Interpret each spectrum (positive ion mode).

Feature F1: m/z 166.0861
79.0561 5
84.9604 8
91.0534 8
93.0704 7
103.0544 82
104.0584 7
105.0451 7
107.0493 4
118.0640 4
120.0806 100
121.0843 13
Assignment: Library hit: Phenylalanine; C9H11NO2; [M+H]+; NC(Cc1ccccc1)C(=O)O. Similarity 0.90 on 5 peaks. Retention time: 0.5 min.
Peak assignments: m/z 120.0806 C8H10N+ phenylalanine immonium; m/z 103.0544 C8H7+ (CH5NO2 lost); m/z 93.0704 C7H9+ (C2H3NO2 lost); m/z 91.0534 C7H7+ benzyl/tropylium

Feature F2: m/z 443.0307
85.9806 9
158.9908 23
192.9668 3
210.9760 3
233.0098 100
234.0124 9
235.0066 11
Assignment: Unknown. Retention time: 5.1 min.

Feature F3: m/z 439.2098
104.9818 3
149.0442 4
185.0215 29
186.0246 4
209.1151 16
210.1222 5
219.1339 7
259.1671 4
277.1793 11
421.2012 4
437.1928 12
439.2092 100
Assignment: The ion is C24H32NaO6+. (p = 0.94). Retention time: 5.3 min.
Peak assignments: m/z 439.2092 C24H32NaO6+ precursor; m/z 421.2012 C24H30NaO5+ (H2O lost); m/z 277.1793 C17H25O3+; m/z 259.1671 C15H24NaO2+; m/z 209.1151 C10H18NaO3+; m/z 185.0215 C9H6NaO3+; m/z 149.0442 C5H9O5+; m/z 104.9818 C2HO5+

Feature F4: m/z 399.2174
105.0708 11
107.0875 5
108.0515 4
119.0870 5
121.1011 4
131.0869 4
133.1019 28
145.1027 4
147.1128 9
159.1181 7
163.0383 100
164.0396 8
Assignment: Ion C24H31O5+, likely [M+H]+ of C24H30O5; structure open. (p = 0.94). Retention time: 5.3 min.
Peak assignments: m/z 133.1019 C10H13+; m/z 105.0708 C8H9+
Structure candidates for C24H30O5 [M+H]+, most likely first: Gumosin, CC1(O)C=CC2C(C)(C)C(O)CCC2(C)C1COc1ccc2ccc(=O)oc2c1, p=5%; C=C(C)C(CCC(C)=CCCC(C)=CCOc1ccc2ccc(=O)oc2c1)OO, p=4%; CC(=CCCC(C)=CCOc1ccc2ccc(=O)oc2c1)CC=CC(C)(C)OO, p=4%; something else, p=87%

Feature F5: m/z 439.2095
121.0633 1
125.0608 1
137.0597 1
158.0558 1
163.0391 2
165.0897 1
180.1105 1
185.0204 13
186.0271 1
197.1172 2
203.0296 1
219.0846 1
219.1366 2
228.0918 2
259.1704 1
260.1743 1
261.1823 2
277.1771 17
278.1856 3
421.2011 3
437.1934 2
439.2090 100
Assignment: Ion C24H32NaO6+, likely [M+Na]+ of C24H32O6; structure open. (p = 0.96). Retention time: 5.4 min.
Peak assignments: m/z 439.2090 C24H32NaO6+ precursor; m/z 421.2011 C24H30NaO5+ (H2O lost); m/z 277.1771 C15H26NaO3+; m/z 261.1823 C15H26NaO2+; m/z 259.1704 C17H23O2+; m/z 219.0846 C7H16NaO6+; m/z 197.1172 C11H17O3+; m/z 185.0204 C9H6NaO3+; m/z 137.0597 C8H9O2+; m/z 121.0633 C6H10NaO+
Structure candidates for C24H32O6 [M+Na]+, most likely first: CC(=CCOc1ccc2ccc(=O)oc2c1)CC=CC(C)(O)CCC(O)C(C)(C)O, p=13%; something else, p=87%

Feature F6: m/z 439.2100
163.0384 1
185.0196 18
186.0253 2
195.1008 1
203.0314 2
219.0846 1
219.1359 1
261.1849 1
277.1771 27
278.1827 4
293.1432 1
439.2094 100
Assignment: Ion C24H32NaO6+, likely [M+Na]+ of C24H32O6; structure open. (p = 0.97). Retention time: 5.4 min.
Peak assignments: m/z 439.2094 C24H32NaO6+ precursor; m/z 277.1771 C15H26NaO3+; m/z 261.1849 C17H25O2+; m/z 219.1359 C12H20NaO2+; m/z 219.0846 C7H16NaO6+; m/z 203.0314 C9H8NaO4+; m/z 185.0196 C9H6NaO3+
Structure candidates for C24H32O6 [M+Na]+, most likely first: CC(=CCOc1ccc2ccc(=O)oc2c1)CC=CC(C)(O)CCC(O)C(C)(C)O, p=13%; something else, p=87%

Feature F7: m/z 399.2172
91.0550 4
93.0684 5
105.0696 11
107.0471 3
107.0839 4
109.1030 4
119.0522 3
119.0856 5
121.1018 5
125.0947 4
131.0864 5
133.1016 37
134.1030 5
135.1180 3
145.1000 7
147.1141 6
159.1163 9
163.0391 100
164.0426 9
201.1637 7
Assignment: Ion C24H31O5+, likely [M+H]+ of C24H30O5; structure open. (p = 0.95). Retention time: 5.5 min.
Peak assignments: m/z 201.1637 C15H21+; m/z 159.1163 C12H15+; m/z 133.1016 C10H13+; m/z 131.0864 C10H11+; m/z 121.1018 C9H13+; m/z 119.0856 C9H11+; m/z 105.0696 C8H9+
Structure candidates for C24H30O5 [M+H]+, most likely first: Gumosin, CC1(O)C=CC2C(C)(C)C(O)CCC2(C)C1COc1ccc2ccc(=O)oc2c1, p=5%; C=C(C)C(CCC(C)=CCCC(C)=CCOc1ccc2ccc(=O)oc2c1)OO, p=4%; CC(=CCCC(C)=CCOc1ccc2ccc(=O)oc2c1)CC=CC(C)(C)OO, p=4%; something else, p=87%

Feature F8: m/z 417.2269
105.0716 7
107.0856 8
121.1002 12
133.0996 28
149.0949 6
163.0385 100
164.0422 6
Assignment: Ion C24H33O6+, likely [M+H]+ of C24H32O6; structure open. (p = 0.94). Retention time: 5.5 min.
Peak assignments: m/z 121.1002 C9H13+; m/z 107.0856 C8H11+
Structure candidates for C24H32O6 [M+H]+, most likely first: CC(=CCOc1ccc2ccc(=O)oc2c1)CC=CC(C)(O)CCC(O)C(C)(C)O, p=13%; CC(=CC(O)CC(C)=CCOc1ccc2ccc(=O)oc2c1)CCC(O)C(C)(C)O (in silico), p=4%; something else, p=83%

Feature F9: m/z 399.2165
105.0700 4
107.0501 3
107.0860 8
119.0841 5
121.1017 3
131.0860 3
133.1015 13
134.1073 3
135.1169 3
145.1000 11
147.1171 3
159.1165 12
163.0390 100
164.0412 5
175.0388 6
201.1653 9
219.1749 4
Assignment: Ion C24H31O5+, likely [M+H]+ of C24H30O5; structure open. Likely class: Coumarins and derivatives. (p = 0.95). Retention time: 5.5 min.
Peak assignments: m/z 175.0388 C10H7O3+; m/z 159.1165 C12H15+; m/z 133.1015 C10H13+; m/z 107.0860 C8H11+
Structure candidates for C24H30O5 [M+H]+, most likely first: Gumosin, CC1(O)C=CC2C(C)(C)C(O)CCC2(C)C1COc1ccc2ccc(=O)oc2c1, p=5%; C=C(C)C(CCC(C)=CCCC(C)=CCOc1ccc2ccc(=O)oc2c1)OO, p=4%; CC(=CCCC(C)=CCOc1ccc2ccc(=O)oc2c1)CC=CC(C)(C)OO, p=4%; something else, p=87%

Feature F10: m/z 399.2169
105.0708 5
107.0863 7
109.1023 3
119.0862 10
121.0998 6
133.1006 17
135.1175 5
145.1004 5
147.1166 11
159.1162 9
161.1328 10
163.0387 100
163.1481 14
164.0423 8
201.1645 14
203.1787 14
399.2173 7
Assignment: Ion C24H31O5+, likely [M+H]+ of C24H30O5; structure open. (p = 0.94). Retention time: 5.5 min.
Peak assignments: m/z 399.2173 C24H31O5+ precursor; m/z 203.1787 C15H23+; m/z 201.1645 C15H21+; m/z 163.1481 C12H19+; m/z 161.1328 C12H17+; m/z 159.1162 C12H15+; m/z 147.1166 C11H15+; m/z 145.1004 C11H13+; m/z 135.1175 C10H15+; m/z 133.1006 C10H13+; m/z 119.0862 C9H11+; m/z 107.0863 C8H11+; m/z 105.0708 C8H9+
Structure candidates for C24H30O5 [M+H]+, most likely first: Gumosin, CC1(O)C=CC2C(C)(C)C(O)CCC2(C)C1COc1ccc2ccc(=O)oc2c1, p=5%; C=C(C)C(CCC(C)=CCCC(C)=CCOc1ccc2ccc(=O)oc2c1)OO, p=4%; CC(=CCCC(C)=CCOc1ccc2ccc(=O)oc2c1)CC=CC(C)(C)OO, p=4%; something else, p=87%

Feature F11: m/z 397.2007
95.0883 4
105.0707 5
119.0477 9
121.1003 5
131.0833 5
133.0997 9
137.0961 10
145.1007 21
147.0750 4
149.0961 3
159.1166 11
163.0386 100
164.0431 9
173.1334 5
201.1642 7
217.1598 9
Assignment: Best ion formula, uncertain: C24H29O5+. (p = 0.76). Retention time: 5.7 min.
Peak assignments: m/z 217.1598 C15H21O+; m/z 201.1642 C15H21+; m/z 173.1334 C13H17+; m/z 159.1166 C12H15+; m/z 145.1007 C11H13+; m/z 137.0961 C9H13O+; m/z 121.1003 C9H13+; m/z 105.0707 C8H9+
Structure candidates for C24H28O5 [M+H]+, most likely first: C=C(C)C1CCC(C)=C(COc2ccc3ccc(=O)oc3c2)C1(C)CCC(=O)O, p=13%; something else, p=87%

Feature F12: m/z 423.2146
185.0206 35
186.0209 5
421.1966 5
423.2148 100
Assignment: The ion is C24H32NaO5+. (p = 0.94). Retention time: 5.8 min.
Peak assignments: m/z 423.2148 C24H32NaO5+ precursor; m/z 185.0206 C9H6NaO3+
Structure candidates for C24H32O5 [M+Na]+, most likely first: CC(=CCOc1ccc2ccc(=O)oc2c1)CCC1C(C)(O)CCC(O)C1(C)C, p=7%; 10'R-karatavicinol, CC(=CCOc1ccc2ccc(=O)oc2c1)CCC=C(C)CCC(O)C(C)(C)O, p=4%; something else, p=89%

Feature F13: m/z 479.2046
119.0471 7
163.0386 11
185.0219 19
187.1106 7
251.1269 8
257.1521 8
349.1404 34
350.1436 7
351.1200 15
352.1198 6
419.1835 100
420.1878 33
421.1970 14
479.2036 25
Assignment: Ion C26H32NaO7+, likely [M+Na]+ of C26H32O7; structure open. Likely class: Prenol lipids. (p = 0.93). Retention time: 5.9 min.
Peak assignments: m/z 479.2036 C26H32NaO7+ precursor; m/z 421.1970 C24H30NaO5+ (C2H2O2 lost); m/z 419.1835 C24H28NaO5+ (C2H4O2 lost); m/z 351.1200 C19H20NaO5+; m/z 349.1404 C20H22NaO4+; m/z 187.1106 C13H15O+; m/z 185.0219 C9H6NaO3+; m/z 119.0471 C6H8NaO+

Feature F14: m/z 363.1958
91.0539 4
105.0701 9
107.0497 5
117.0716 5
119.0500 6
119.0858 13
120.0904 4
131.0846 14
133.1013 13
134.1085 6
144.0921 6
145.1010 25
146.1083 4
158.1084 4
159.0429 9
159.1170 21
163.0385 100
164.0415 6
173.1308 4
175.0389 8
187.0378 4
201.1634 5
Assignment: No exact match. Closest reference: 7-[(6-hydroxy-2,5,5,8a-tetramethyl-1,4,4a,6,7,8-hexahydronaphthalen-1-yl)methoxy]chromen-2-one, CC1=CCC2C(C)(C)C(O)CCC2(C)C1COc1ccc2ccc(=O)oc2c1 ([M+H-H2O]+ 365.2111), shifted by -2.0157 (-H2). (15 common, 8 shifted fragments) Ion formula C24H27O3+. Treat the relationship as a lead only. Retention time: 5.9 min.
Peak assignments: m/z 201.1634 C15H21+; m/z 175.0389 C10H7O3+; m/z 159.1170 C12H15+; m/z 145.1010 C11H13+; m/z 133.1013 C10H13+; m/z 131.0846 C10H11+; m/z 119.0858 C9H11+; m/z 119.0500 C8H7O+; m/z 107.0497 C7H7O+; m/z 105.0701 C8H9+; m/z 91.0539 C7H7+

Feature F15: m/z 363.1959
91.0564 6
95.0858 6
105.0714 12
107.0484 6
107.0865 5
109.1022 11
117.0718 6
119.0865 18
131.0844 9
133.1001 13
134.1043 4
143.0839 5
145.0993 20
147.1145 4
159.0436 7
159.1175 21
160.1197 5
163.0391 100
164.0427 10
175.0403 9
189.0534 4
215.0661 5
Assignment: The ion is C24H27O3+. (p = 0.99). Retention time: 5.9 min.
Peak assignments: m/z 189.0534 C11H9O3+; m/z 159.1175 C12H15+; m/z 159.0436 C10H7O2+; m/z 133.1001 C10H13+; m/z 119.0865 C9H11+; m/z 109.1022 C8H13+; m/z 107.0865 C8H11+; m/z 107.0484 C7H7O+; m/z 95.0858 C7H11+

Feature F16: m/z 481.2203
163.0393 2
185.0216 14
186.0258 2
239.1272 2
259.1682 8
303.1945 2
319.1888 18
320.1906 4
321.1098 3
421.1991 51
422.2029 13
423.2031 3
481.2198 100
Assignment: Ion C26H34NaO7+, likely [M+Na]+ of C26H34O7; structure open. (p = 0.95). Retention time: 5.9 min.
Peak assignments: m/z 481.2198 C26H34NaO7+ precursor; m/z 421.1991 C24H30NaO5+ (C2H4O2 lost); m/z 321.1098 C18H18NaO4+; m/z 185.0216 C9H6NaO3+

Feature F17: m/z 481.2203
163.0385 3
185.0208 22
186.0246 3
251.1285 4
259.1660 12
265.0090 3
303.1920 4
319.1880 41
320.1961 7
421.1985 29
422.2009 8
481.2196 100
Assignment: Ion C26H34NaO7+, likely [M+Na]+ of C26H34O7; structure open. (p = 0.98). Retention time: 6.0 min.
Peak assignments: m/z 481.2196 C26H34NaO7+ precursor; m/z 421.1985 C24H30NaO5+ (C2H4O2 lost); m/z 319.1880 C17H28NaO4+; m/z 303.1920 C17H28NaO3+; m/z 259.1660 C15H24NaO2+; m/z 251.1285 C14H19O4+; m/z 185.0208 C9H6NaO3+

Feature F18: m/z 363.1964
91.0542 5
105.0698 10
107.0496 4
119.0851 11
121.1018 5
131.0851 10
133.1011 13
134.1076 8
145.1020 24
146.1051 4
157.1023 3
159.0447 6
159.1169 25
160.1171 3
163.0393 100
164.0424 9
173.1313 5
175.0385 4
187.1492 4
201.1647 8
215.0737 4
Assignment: The ion is C24H27O3+. (p = 0.99). Retention time: 6.0 min.
Peak assignments: m/z 201.1647 C15H21+; m/z 175.0385 C10H7O3+; m/z 159.1169 C12H15+; m/z 159.0447 C10H7O2+; m/z 145.1020 C11H13+; m/z 133.1011 C10H13+; m/z 131.0851 C10H11+; m/z 121.1018 C9H13+; m/z 119.0851 C9H11+; m/z 107.0496 C7H7O+; m/z 105.0698 C8H9+; m/z 91.0542 C7H7+

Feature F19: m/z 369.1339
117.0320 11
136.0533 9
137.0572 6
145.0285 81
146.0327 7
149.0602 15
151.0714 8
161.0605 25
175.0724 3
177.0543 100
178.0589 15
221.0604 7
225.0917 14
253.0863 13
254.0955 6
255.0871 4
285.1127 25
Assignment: C21H20O6, seen as [M+H]+. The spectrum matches curcumin, COc1cc(C=CC(=O)CC(=O)C=Cc2ccc(O)c(OC)c2)ccc1O (MSI level 2). Could also be COc1cc(C=CC(=O)C=C(O)C=Cc2ccc(O)c(OC)c2)ccc1O. Belongs to Phenylpropanoids and polyketides > Diarylheptanoids. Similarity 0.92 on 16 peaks. Retention time: 6.2 min.
Peak assignments: m/z 285.1127 C17H17O4+ (C4H4O2 lost); m/z 253.0863 C16H13O3+; m/z 225.0917 C15H13O2+; m/z 221.0604 C15H9O2+; m/z 177.0543 C10H9O3+; m/z 161.0605 C10H9O2+; m/z 149.0602 C9H9O2+; m/z 145.0285 C9H5O2+

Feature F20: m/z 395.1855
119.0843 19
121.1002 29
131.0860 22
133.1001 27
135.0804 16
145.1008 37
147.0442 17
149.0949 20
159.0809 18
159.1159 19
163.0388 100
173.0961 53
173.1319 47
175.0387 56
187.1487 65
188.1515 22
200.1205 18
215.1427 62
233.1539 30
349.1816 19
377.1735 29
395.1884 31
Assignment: The ion is C24H27O5+. (p = 0.99). Retention time: 6.3 min.
Peak assignments: m/z 395.1884 C24H27O5+ precursor; m/z 377.1735 C24H25O4+ (H2O lost); m/z 349.1816 C23H25O3+ (CH2O2 lost); m/z 233.1539 C15H21O2+; m/z 215.1427 C15H19O+; m/z 200.1205 C14H16O+•; m/z 187.1487 C14H19+; m/z 175.0387 C10H7O3+; m/z 173.1319 C13H17+; m/z 173.0961 C12H13O+; m/z 159.1159 C12H15+; m/z 159.0809 C11H11O+; m/z 147.0442 C9H7O2+; m/z 145.1008 C11H13+; m/z 135.0804 C9H11O+; m/z 133.1001 C10H13+; m/z 131.0860 C10H11+; m/z 121.1002 C9H13+

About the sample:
Source given for the study: food metagenome
Mass spectrometer: maXis
Study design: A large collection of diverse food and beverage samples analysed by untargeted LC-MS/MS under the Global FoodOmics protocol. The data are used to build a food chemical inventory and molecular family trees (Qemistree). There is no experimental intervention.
Material: hing powder
Method: dilution 10x
Project: GFOP - subsets - Qemistree
